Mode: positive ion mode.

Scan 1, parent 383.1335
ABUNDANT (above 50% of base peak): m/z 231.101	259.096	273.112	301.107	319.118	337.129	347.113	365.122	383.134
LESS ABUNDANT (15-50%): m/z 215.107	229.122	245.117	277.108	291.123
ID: The ion is C18H23O9+. Retention 4.1 min.
Assigned peaks: 215.107: C14H15O2+; 229.122: C15H17O2+; 231.101: C14H15O3+; 245.117: C15H17O3+; 259.096: C15H15O4+; 273.112: C16H17O4+; 277.108: C15H17O5+; 291.123: C16H19O5+ loss of C2H4O4; 301.107: C17H17O5+ loss of CH6O4; 319.118: C17H19O6+ loss of CH2O2 + H2O; 337.129: C17H21O7+ loss of CH2O2; 347.113: C18H19O7+ loss of 2 H2O; 365.122: C18H21O8+ loss of H2O; 383.134: C18H23O9+ precursor

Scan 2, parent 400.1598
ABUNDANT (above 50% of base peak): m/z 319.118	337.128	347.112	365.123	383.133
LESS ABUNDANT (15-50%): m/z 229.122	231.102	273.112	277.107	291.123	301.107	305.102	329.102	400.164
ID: C18H26NO9+; most likely C18H22O9 as [M+NH4]+. No structure assigned. Retention 4.2 min.
Assigned peaks: 229.122: C15H17O2+; 231.102: C14H15O3+; 273.112: C16H17O4+; 277.107: C15H17O5+; 291.123: C16H19O5+; 301.107: C17H17O5+ loss of CH9NO4; 305.102: C16H17O6+ loss of C2H9NO3; 319.118: C17H19O6+ loss of CH7NO3; 329.102: C18H17O6+ loss of H9NO3; 337.128: C17H21O7+ loss of CH5NO2; 347.112: C18H19O7+ loss of 2 H2O + NH3; 365.123: C18H21O8+ loss of H2O + NH3; 383.133: C18H23O9+ loss of NH3; 400.164: C18H26NO9+ precursor

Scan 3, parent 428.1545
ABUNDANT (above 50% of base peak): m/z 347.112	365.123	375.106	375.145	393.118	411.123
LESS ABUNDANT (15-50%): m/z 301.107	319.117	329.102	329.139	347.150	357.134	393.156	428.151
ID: The ion is C19H26NO10+. Retention 4.1 min.
Assigned peaks: 301.107: C17H17O5+; 319.117: C17H19O6+; 329.102: C18H17O6+ loss of CH9NO4; 347.112: C18H19O7+ loss of CH7NO3; 365.123: C18H21O8+ loss of CH5NO2; 375.106: C19H19O8+ loss of 2 H2O + NH3; 393.118: C19H21O9+ loss of H2O + NH3; 428.151: C19H26NO10+ precursor

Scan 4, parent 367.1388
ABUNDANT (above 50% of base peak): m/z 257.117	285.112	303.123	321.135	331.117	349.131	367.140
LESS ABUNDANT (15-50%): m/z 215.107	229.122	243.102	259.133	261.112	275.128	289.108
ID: C18H23O8+; most likely C18H22O8 as [M+H]+. No structure assigned. Retention 4.1 min.
Assigned peaks: 215.107: C14H15O2+; 229.122: C15H17O2+; 243.102: C15H15O3+; 257.117: C16H17O3+; 259.133: C16H19O3+; 261.112: C15H17O4+; 275.128: C16H19O4+ loss of C2H4O4; 285.112: C17H17O4+ loss of CH6O4; 289.108: C16H17O5+ loss of C2H6O3; 303.123: C17H19O5+ loss of CH2O2 + H2O; 331.117: C18H19O6+ loss of 2 H2O; 367.140: C18H23O8+ precursor

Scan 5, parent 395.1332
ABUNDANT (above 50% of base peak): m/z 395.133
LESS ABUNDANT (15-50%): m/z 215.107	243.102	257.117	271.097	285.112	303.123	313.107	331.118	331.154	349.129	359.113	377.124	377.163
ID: The ion is C19H23O9+. Retention 4.4 min.
Assigned peaks: 215.107: C14H15O2+; 243.102: C15H15O3+; 257.117: C16H17O3+; 271.097: C16H15O4+; 285.112: C17H17O4+; 303.123: C17H19O5+ loss of C2H4O4; 313.107: C18H17O5+ loss of CH6O4; 331.118: C18H19O6+ loss of CH2O2 + H2O; 349.129: C18H21O7+ loss of CH2O2; 359.113: C19H19O7+ loss of 2 H2O; 377.124: C19H21O8+ loss of H2O; 395.133: C19H23O9+ precursor

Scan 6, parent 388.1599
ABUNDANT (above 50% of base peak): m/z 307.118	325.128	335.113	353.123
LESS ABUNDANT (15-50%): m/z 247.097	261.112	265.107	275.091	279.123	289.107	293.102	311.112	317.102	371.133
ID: C17H26NO9+; most likely C17H22O9 as [M+NH4]+. No structure assigned. Retention 4.4 min.
Assigned peaks: 247.097: C14H15O4+; 261.112: C15H17O4+; 265.107: C14H17O5+; 275.091: C15H15O5+; 279.123: C15H19O5+; 289.107: C16H17O5+ loss of CH9NO4; 293.102: C15H17O6+ loss of C2H9NO3; 307.118: C16H19O6+ loss of CH7NO3; 311.112: C15H19O7+ loss of C2H7NO2; 317.102: C17H17O6+ loss of H9NO3; 325.128: C16H21O7+ loss of CH5NO2; 335.113: C17H19O7+ loss of 2 H2O + NH3; 353.123: C17H21O8+ loss of H2O + NH3; 371.133: C17H23O9+ loss of NH3

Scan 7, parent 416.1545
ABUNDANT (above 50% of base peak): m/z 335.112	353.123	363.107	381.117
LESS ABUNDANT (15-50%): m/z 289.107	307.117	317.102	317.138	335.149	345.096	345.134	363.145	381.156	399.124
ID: C18H26NO10+; most likely C18H22O10 as [M+NH4]+. No structure assigned. Retention 4.1 min.
Assigned peaks: 289.107: C16H17O5+; 307.117: C16H19O6+; 317.102: C17H17O6+ loss of CH9NO4; 335.112: C17H19O7+ loss of CH7NO3; 345.096: C18H17O7+ loss of H9NO3; 353.123: C17H21O8+ loss of CH5NO2; 363.107: C18H19O8+ loss of 2 H2O + NH3; 381.117: C18H21O9+ loss of H2O + NH3

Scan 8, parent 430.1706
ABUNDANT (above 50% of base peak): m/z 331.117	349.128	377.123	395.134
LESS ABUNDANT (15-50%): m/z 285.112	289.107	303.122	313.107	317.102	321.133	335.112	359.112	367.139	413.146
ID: C19H28NO10+; most likely C19H24O10 as [M+NH4]+. No structure assigned. Retention 4.1 min.
Assigned peaks: 285.112: C17H17O4+; 289.107: C16H17O5+; 303.122: C17H19O5+; 313.107: C18H17O5+; 317.102: C17H17O6+; 321.133: C17H21O6+; 331.117: C18H19O6+ loss of CH9NO4; 335.112: C17H19O7+ loss of C2H9NO3; 349.128: C18H21O7+ loss of CH7NO3; 359.112: C19H19O7+ loss of H9NO3; 367.139: C18H23O8+ loss of CH5NO2; 377.123: C19H21O8+ loss of 2 H2O + NH3; 395.134: C19H23O9+ loss of H2O + NH3

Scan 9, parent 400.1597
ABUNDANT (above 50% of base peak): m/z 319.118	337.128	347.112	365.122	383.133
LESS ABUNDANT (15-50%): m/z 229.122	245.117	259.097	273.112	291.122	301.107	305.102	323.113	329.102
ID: C18H26NO9+; most likely C18H22O9 as [M+NH4]+. No structure assigned. Retention 4.4 min.
Assigned peaks: 229.122: C15H17O2+; 245.117: C15H17O3+; 259.097: C15H15O4+; 273.112: C16H17O4+; 291.122: C16H19O5+; 301.107: C17H17O5+ loss of CH9NO4; 305.102: C16H17O6+ loss of C2H9NO3; 319.118: C17H19O6+ loss of CH7NO3; 323.113: C16H19O7+ loss of C2H7NO2; 329.102: C18H17O6+ loss of H9NO3; 337.128: C17H21O7+ loss of CH5NO2; 347.112: C18H19O7+ loss of 2 H2O + NH3; 365.122: C18H21O8+ loss of H2O + NH3; 383.133: C18H23O9+ loss of NH3

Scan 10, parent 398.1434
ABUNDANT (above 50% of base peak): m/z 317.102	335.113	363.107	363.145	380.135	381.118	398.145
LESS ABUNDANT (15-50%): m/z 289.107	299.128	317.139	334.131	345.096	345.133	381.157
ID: The ion is C18H24NO9+. Retention 4.2 min.
Assigned peaks: 289.107: C16H17O5+; 317.102: C17H17O6+ loss of CH7NO3; 335.113: C17H19O7+ loss of CH5NO2; 345.096: C18H17O7+ loss of 2 H2O + NH3; 363.107: C18H19O8+ loss of H2O + NH3; 381.118: C18H21O9+ loss of NH3; 398.145: C18H24NO9+ precursor

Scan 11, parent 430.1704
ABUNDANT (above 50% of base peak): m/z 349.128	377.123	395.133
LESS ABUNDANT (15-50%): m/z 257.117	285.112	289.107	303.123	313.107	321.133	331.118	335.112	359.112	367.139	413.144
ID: C19H28NO10+; most likely C19H24O10 as [M+NH4]+. No structure assigned. Retention 4.4 min.
Assigned peaks: 257.117: C16H17O3+; 285.112: C17H17O4+; 289.107: C16H17O5+; 303.123: C17H19O5+; 313.107: C18H17O5+; 321.133: C17H21O6+; 331.118: C18H19O6+ loss of CH9NO4; 335.112: C17H19O7+ loss of C2H9NO3; 349.128: C18H21O7+ loss of CH7NO3; 359.112: C19H19O7+ loss of H9NO3; 367.139: C18H23O8+ loss of CH5NO2; 377.123: C19H21O8+ loss of 2 H2O + NH3; 395.133: C19H23O9+ loss of H2O + NH3; 413.144: C19H25O10+ loss of NH3

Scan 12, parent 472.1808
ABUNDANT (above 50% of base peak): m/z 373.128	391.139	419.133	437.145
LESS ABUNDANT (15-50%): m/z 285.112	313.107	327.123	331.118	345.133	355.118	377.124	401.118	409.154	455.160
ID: C21H30NO11+; most likely C21H26O11 as [M+NH4]+. No structure assigned. Retention 4.2 min.
Assigned peaks: 313.107: C18H17O5+; 327.123: C19H19O5+; 331.118: C18H19O6+; 345.133: C19H21O6+; 355.118: C20H19O6+; 373.128: C20H21O7+ loss of CH9NO4; 377.124: C19H21O8+ loss of C2H9NO3; 391.139: C20H23O8+ loss of CH7NO3; 419.133: C21H23O9+ loss of 2 H2O + NH3; 437.145: C21H25O10+ loss of H2O + NH3

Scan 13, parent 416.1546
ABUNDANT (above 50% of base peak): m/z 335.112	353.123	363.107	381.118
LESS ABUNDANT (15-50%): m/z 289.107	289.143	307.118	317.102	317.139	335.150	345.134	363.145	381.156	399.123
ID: C18H26NO10+; most likely C18H22O10 as [M+NH4]+. No structure assigned. Retention 4.2 min.
Assigned peaks: 289.107: C16H17O5+; 289.143: C17H21O4+; 307.118: C16H19O6+; 317.102: C17H17O6+ loss of CH9NO4; 335.112: C17H19O7+ loss of CH7NO3; 353.123: C17H21O8+ loss of CH5NO2; 363.107: C18H19O8+ loss of 2 H2O + NH3; 381.118: C18H21O9+ loss of H2O + NH3

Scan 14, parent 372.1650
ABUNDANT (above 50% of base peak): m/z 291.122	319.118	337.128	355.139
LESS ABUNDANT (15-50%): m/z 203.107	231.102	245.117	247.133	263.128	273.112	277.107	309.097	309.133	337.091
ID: C17H26NO8+; most likely C17H22O8 as [M+NH4]+. No structure assigned. Retention 4.4 min.
Assigned peaks: 203.107: C13H15O2+; 231.102: C14H15O3+; 245.117: C15H17O3+; 247.133: C15H19O3+; 263.128: C15H19O4+; 273.112: C16H17O4+ loss of CH9NO4; 277.107: C15H17O5+ loss of C2H9NO3; 291.122: C16H19O5+ loss of CH7NO3; 309.097: C15H17O7+ loss of C2H9NO; 309.133: C16H21O6+ loss of CH5NO2; 319.118: C17H19O6+ loss of 2 H2O + NH3; 337.128: C17H21O7+ loss of H2O + NH3; 355.139: C17H23O8+ loss of NH3

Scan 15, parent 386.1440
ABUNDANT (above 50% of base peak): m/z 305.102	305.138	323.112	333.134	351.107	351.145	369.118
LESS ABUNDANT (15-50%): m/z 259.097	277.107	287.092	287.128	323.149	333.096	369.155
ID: C17H24NO9+; most likely C17H20O9 as [M+NH4]+. No structure assigned. Retention 4.3 min.
Assigned peaks: 259.097: C15H15O4+; 277.107: C15H17O5+; 287.092: C16H15O5+ loss of CH9NO4; 305.102: C16H17O6+ loss of CH7NO3; 323.112: C16H19O7+ loss of CH5NO2; 333.096: C17H17O7+ loss of 2 H2O + NH3; 351.107: C17H19O8+ loss of H2O + NH3; 369.118: C17H21O9+ loss of NH3

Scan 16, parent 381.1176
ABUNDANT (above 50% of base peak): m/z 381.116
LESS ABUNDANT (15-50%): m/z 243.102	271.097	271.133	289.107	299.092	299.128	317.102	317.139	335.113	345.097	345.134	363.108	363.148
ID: Best ion formula, uncertain: C18H21O9+. Retention 4.1 min.
Assigned peaks: 243.102: C15H15O3+; 271.097: C16H15O4+; 289.107: C16H17O5+ loss of C2H4O4; 299.092: C17H15O5+ loss of CH6O4; 317.102: C17H17O6+ loss of CH2O2 + H2O; 335.113: C17H19O7+ loss of CH2O2; 345.097: C18H17O7+ loss of 2 H2O; 363.108: C18H19O8+ loss of H2O; 381.116: C18H21O9+ precursor

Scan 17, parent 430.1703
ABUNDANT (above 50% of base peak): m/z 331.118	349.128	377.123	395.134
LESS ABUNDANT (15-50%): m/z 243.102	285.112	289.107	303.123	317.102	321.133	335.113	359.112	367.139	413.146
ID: C19H28NO10+; most likely C19H24O10 as [M+NH4]+. No structure assigned. Retention 4.2 min.
Assigned peaks: 285.112: C17H17O4+; 289.107: C16H17O5+; 303.123: C17H19O5+; 317.102: C17H17O6+; 321.133: C17H21O6+; 331.118: C18H19O6+ loss of CH9NO4; 335.113: C17H19O7+ loss of C2H9NO3; 349.128: C18H21O7+ loss of CH7NO3; 359.112: C19H19O7+ loss of H9NO3; 367.139: C18H23O8+ loss of CH5NO2; 377.123: C19H21O8+ loss of 2 H2O + NH3; 395.134: C19H23O9+ loss of H2O + NH3

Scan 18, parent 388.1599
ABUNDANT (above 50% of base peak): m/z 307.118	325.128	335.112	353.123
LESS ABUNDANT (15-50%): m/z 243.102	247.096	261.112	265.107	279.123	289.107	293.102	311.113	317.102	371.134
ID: C17H26NO9+; most likely C17H22O9 as [M+NH4]+. No structure assigned. Retention 4.2 min.
Assigned peaks: 243.102: C15H15O3+; 247.096: C14H15O4+; 261.112: C15H17O4+; 265.107: C14H17O5+; 279.123: C15H19O5+; 289.107: C16H17O5+ loss of CH9NO4; 293.102: C15H17O6+ loss of C2H9NO3; 307.118: C16H19O6+ loss of CH7NO3; 311.113: C15H19O7+ loss of C2H7NO2; 317.102: C17H17O6+ loss of H9NO3; 325.128: C16H21O7+ loss of CH5NO2; 335.112: C17H19O7+ loss of 2 H2O + NH3; 353.123: C17H21O8+ loss of H2O + NH3; 371.134: C17H23O9+ loss of NH3

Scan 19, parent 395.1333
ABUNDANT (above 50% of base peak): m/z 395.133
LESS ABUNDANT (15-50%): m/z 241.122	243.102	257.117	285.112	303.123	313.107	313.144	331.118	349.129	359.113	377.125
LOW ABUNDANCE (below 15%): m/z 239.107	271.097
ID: C19H23O9+; most likely C19H22O9 as [M+H]+. No structure assigned. Retention 4.3 min.
Assigned peaks: 239.107: C16H15O2+; 241.122: C16H17O2+; 243.102: C15H15O3+; 257.117: C16H17O3+; 271.097: C16H15O4+; 285.112: C17H17O4+; 303.123: C17H19O5+ loss of C2H4O4; 313.107: C18H17O5+ loss of CH6O4; 331.118: C18H19O6+ loss of CH2O2 + H2O; 349.129: C18H21O7+ loss of CH2O2; 359.113: C19H19O7+ loss of 2 H2O; 395.133: C19H23O9+ precursor

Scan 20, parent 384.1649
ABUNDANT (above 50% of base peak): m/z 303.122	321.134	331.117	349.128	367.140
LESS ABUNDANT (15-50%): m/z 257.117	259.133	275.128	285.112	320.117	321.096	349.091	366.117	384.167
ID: C18H26NO8+; most likely C18H22O8 as [M+NH4]+. No structure assigned. Retention 4.3 min.
Assigned peaks: 257.117: C16H17O3+; 259.133: C16H19O3+; 275.128: C16H19O4+; 285.112: C17H17O4+ loss of CH9NO4; 303.122: C17H19O5+ loss of CH7NO3; 321.096: C16H17O7+ loss of C2H9NO; 321.134: C17H21O6+ loss of CH5NO2; 331.117: C18H19O6+ loss of 2 H2O + NH3; 349.128: C18H21O7+ loss of H2O + NH3; 384.167: C18H26NO8+ precursor

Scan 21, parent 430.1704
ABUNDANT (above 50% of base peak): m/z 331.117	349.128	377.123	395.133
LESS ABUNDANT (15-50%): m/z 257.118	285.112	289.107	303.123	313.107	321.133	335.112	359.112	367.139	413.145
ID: C19H28NO10+; most likely C19H24O10 as [M+NH4]+. No structure assigned. Retention 4.3 min.
Assigned peaks: 257.118: C16H17O3+; 285.112: C17H17O4+; 289.107: C16H17O5+; 303.123: C17H19O5+; 313.107: C18H17O5+; 321.133: C17H21O6+; 331.117: C18H19O6+ loss of CH9NO4; 335.112: C17H19O7+ loss of C2H9NO3; 349.128: C18H21O7+ loss of CH7NO3; 359.112: C19H19O7+ loss of H9NO3; 367.139: C18H23O8+ loss of CH5NO2; 377.123: C19H21O8+ loss of 2 H2O + NH3; 395.133: C19H23O9+ loss of H2O + NH3; 413.145: C19H25O10+ loss of NH3

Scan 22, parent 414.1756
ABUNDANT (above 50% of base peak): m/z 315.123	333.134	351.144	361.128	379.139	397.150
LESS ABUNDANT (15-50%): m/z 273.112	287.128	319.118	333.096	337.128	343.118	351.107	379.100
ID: C19H28NO9+; most likely C19H24O9 as [M+NH4]+. No structure assigned. Retention 4.3 min.
Assigned peaks: 273.112: C16H17O4+; 287.128: C17H19O4+; 315.123: C18H19O5+ loss of CH9NO4; 319.118: C17H19O6+ loss of C2H9NO3; 333.096: C17H17O7+ loss of C2H11NO2; 333.134: C18H21O6+ loss of CH7NO3; 337.128: C17H21O7+ loss of C2H7NO2; 343.118: C19H19O6+ loss of H9NO3; 351.107: C17H19O8+ loss of C2H9NO; 351.144: C18H23O7+ loss of CH5NO2; 361.128: C19H21O7+ loss of 2 H2O + NH3; 379.139: C19H23O8+ loss of H2O + NH3; 397.150: C19H25O9+ loss of NH3

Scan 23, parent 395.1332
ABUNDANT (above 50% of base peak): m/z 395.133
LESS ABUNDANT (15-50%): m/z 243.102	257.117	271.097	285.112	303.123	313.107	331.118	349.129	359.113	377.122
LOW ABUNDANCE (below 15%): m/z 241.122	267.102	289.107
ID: The ion is C19H23O9+. Retention 4.2 min.
Assigned peaks: 241.122: C16H17O2+; 243.102: C15H15O3+; 257.117: C16H17O3+; 267.102: C17H15O3+; 271.097: C16H15O4+; 285.112: C17H17O4+; 289.107: C16H17O5+; 303.123: C17H19O5+ loss of C2H4O4; 313.107: C18H17O5+ loss of CH6O4; 331.118: C18H19O6+ loss of CH2O2 + H2O; 359.113: C19H19O7+ loss of 2 H2O; 377.122: C19H21O8+ loss of H2O; 395.133: C19H23O9+ precursor

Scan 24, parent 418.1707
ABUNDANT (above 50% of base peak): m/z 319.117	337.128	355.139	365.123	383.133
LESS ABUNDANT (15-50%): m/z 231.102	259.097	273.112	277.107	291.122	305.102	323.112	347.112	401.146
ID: C18H28NO10+; most likely C18H24O10 as [M+NH4]+. No structure assigned. Retention 4.4 min.
Assigned peaks: 259.097: C15H15O4+; 273.112: C16H17O4+; 277.107: C15H17O5+; 291.122: C16H19O5+; 305.102: C16H17O6+; 319.117: C17H19O6+ loss of CH9NO4; 323.112: C16H19O7+ loss of C2H9NO3; 337.128: C17H21O7+ loss of CH7NO3; 347.112: C18H19O7+ loss of H9NO3; 355.139: C17H23O8+ loss of CH5NO2; 365.123: C18H21O8+ loss of 2 H2O + NH3; 383.133: C18H23O9+ loss of H2O + NH3

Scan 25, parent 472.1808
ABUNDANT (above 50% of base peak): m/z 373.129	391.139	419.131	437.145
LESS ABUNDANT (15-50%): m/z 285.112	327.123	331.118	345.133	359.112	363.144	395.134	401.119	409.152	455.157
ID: C21H30NO11+; most likely C21H26O11 as [M+NH4]+. No structure assigned. Retention 4.4 min.
Assigned peaks: 327.123: C19H19O5+; 331.118: C18H19O6+; 345.133: C19H21O6+; 359.112: C19H19O7+; 363.144: C19H23O7+; 373.129: C20H21O7+ loss of CH9NO4; 391.139: C20H23O8+ loss of CH7NO3; 395.134: C19H23O9+ loss of C2H7NO2; 437.145: C21H25O10+ loss of H2O + NH3

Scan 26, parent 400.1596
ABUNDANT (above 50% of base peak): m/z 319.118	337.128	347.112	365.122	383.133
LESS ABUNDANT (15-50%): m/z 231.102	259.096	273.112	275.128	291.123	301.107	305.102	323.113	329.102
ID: C18H26NO9+; most likely C18H22O9 as [M+NH4]+. No structure assigned. Retention 4.3 min.
Assigned peaks: 231.102: C14H15O3+; 259.096: C15H15O4+; 273.112: C16H17O4+; 275.128: C16H19O4+; 291.123: C16H19O5+; 301.107: C17H17O5+ loss of CH9NO4; 305.102: C16H17O6+ loss of C2H9NO3; 319.118: C17H19O6+ loss of CH7NO3; 323.113: C16H19O7+ loss of C2H7NO2; 329.102: C18H17O6+ loss of H9NO3; 337.128: C17H21O7+ loss of CH5NO2; 347.112: C18H19O7+ loss of 2 H2O + NH3; 365.122: C18H21O8+ loss of H2O + NH3; 383.133: C18H23O9+ loss of NH3

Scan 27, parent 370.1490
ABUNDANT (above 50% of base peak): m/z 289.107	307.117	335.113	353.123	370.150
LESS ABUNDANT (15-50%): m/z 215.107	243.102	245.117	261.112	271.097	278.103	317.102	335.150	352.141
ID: The ion is C17H24NO8+. Retention 4.2 min.
Assigned peaks: 215.107: C14H15O2+; 243.102: C15H15O3+; 245.117: C15H17O3+; 261.112: C15H17O4+; 271.097: C16H15O4+ loss of CH9NO4; 278.103: C14H16NO5+ loss of C3H8O3; 289.107: C16H17O5+ loss of CH7NO3; 307.117: C16H19O6+ loss of CH5NO2; 317.102: C17H17O6+ loss of 2 H2O + NH3; 335.113: C17H19O7+ loss of H2O + NH3; 353.123: C17H21O8+ loss of NH3; 370.150: C17H24NO8+ precursor

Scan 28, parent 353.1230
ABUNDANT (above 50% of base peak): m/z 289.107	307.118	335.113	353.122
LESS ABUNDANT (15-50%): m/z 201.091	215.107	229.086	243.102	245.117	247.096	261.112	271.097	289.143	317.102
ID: The ion is C17H21O8+. Retention 4.4 min.
Assigned peaks: 201.091: C13H13O2+; 215.107: C14H15O2+; 229.086: C14H13O3+; 243.102: C15H15O3+; 245.117: C15H17O3+; 247.096: C14H15O4+; 261.112: C15H17O4+ loss of C2H4O4; 271.097: C16H15O4+ loss of CH6O4; 289.107: C16H17O5+ loss of CH2O2 + H2O; 307.118: C16H19O6+ loss of CH2O2; 317.102: C17H17O6+ loss of 2 H2O; 335.113: C17H19O7+ loss of H2O; 353.122: C17H21O8+ precursor

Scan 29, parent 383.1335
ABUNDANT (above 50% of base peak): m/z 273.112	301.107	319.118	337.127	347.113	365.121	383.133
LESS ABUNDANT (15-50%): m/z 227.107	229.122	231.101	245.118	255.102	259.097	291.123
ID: C18H23O9+; most likely C18H22O9 as [M+H]+. No structure assigned. Retention 4.2 min.
Assigned peaks: 227.107: C15H15O2+; 229.122: C15H17O2+; 231.101: C14H15O3+; 245.118: C15H17O3+; 255.102: C16H15O3+; 259.097: C15H15O4+; 273.112: C16H17O4+; 291.123: C16H19O5+ loss of C2H4O4; 301.107: C17H17O5+ loss of CH6O4; 319.118: C17H19O6+ loss of CH2O2 + H2O; 337.127: C17H21O7+ loss of CH2O2; 347.113: C18H19O7+ loss of 2 H2O; 383.133: C18H23O9+ precursor

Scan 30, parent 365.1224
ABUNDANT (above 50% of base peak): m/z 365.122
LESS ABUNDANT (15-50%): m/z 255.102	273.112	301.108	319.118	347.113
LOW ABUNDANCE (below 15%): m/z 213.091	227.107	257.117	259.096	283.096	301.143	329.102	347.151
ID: Best ion formula, uncertain: C18H21O8+. Retention 4.3 min.
Assigned peaks: 213.091: C14H13O2+; 227.107: C15H15O2+; 255.102: C16H15O3+; 257.117: C16H17O3+; 259.096: C15H15O4+; 273.112: C16H17O4+ loss of C2H4O4; 283.096: C17H15O4+ loss of CH6O4; 301.108: C17H17O5+ loss of CH2O2 + H2O; 319.118: C17H19O6+ loss of CH2O2; 329.102: C18H17O6+ loss of 2 H2O; 347.113: C18H19O7+ loss of H2O; 365.122: C18H21O8+ precursor

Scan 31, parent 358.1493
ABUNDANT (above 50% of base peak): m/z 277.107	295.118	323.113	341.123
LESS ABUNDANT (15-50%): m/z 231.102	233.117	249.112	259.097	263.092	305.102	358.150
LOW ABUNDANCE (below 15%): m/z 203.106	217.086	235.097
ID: C16H24NO8+; most likely C16H20O8 as [M+NH4]+. No structure assigned. Retention 4.2 min.
Assigned peaks: 203.106: C13H15O2+; 217.086: C13H13O3+; 231.102: C14H15O3+; 233.117: C14H17O3+; 235.097: C13H15O4+; 249.112: C14H17O4+; 259.097: C15H15O4+ loss of CH9NO4; 263.092: C14H15O5+ loss of C2H9NO3; 277.107: C15H17O5+ loss of CH7NO3; 295.118: C15H19O6+ loss of CH5NO2; 305.102: C16H17O6+ loss of 2 H2O + NH3; 323.113: C16H19O7+ loss of H2O + NH3; 341.123: C16H21O8+ loss of NH3; 358.150: C16H24NO8+ precursor

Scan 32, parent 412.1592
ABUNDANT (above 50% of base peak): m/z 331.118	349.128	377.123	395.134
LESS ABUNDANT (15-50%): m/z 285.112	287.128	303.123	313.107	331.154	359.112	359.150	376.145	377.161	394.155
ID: C19H26NO9+; most likely C19H22O9 as [M+NH4]+. No structure assigned. Retention 4.3 min.
Assigned peaks: 285.112: C17H17O4+; 287.128: C17H19O4+; 303.123: C17H19O5+; 313.107: C18H17O5+ loss of CH9NO4; 331.118: C18H19O6+ loss of CH7NO3; 349.128: C18H21O7+ loss of CH5NO2; 359.112: C19H19O7+ loss of 2 H2O + NH3; 377.123: C19H21O8+ loss of H2O + NH3; 395.134: C19H23O9+ loss of NH3

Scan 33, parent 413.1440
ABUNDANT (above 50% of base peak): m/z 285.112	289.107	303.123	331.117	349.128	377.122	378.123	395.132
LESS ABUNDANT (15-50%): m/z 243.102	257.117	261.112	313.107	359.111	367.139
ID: C19H25O10+; most likely C19H24O10 as [M+H]+. No structure assigned. Retention 4.4 min.
Assigned peaks: 243.102: C15H15O3+; 257.117: C16H17O3+; 261.112: C15H17O4+; 285.112: C17H17O4+; 289.107: C16H17O5+; 303.123: C17H19O5+; 313.107: C18H17O5+; 331.117: C18H19O6+ loss of CH6O4; 349.128: C18H21O7+ loss of CH2O2 + H2O; 367.139: C18H23O8+ loss of CH2O2

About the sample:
Source given for the study: environmental samples
Instrument: Q Exactive
Sample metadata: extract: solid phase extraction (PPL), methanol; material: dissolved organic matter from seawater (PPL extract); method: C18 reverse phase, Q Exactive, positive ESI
Title: Lab ETNP 2017 and 2018
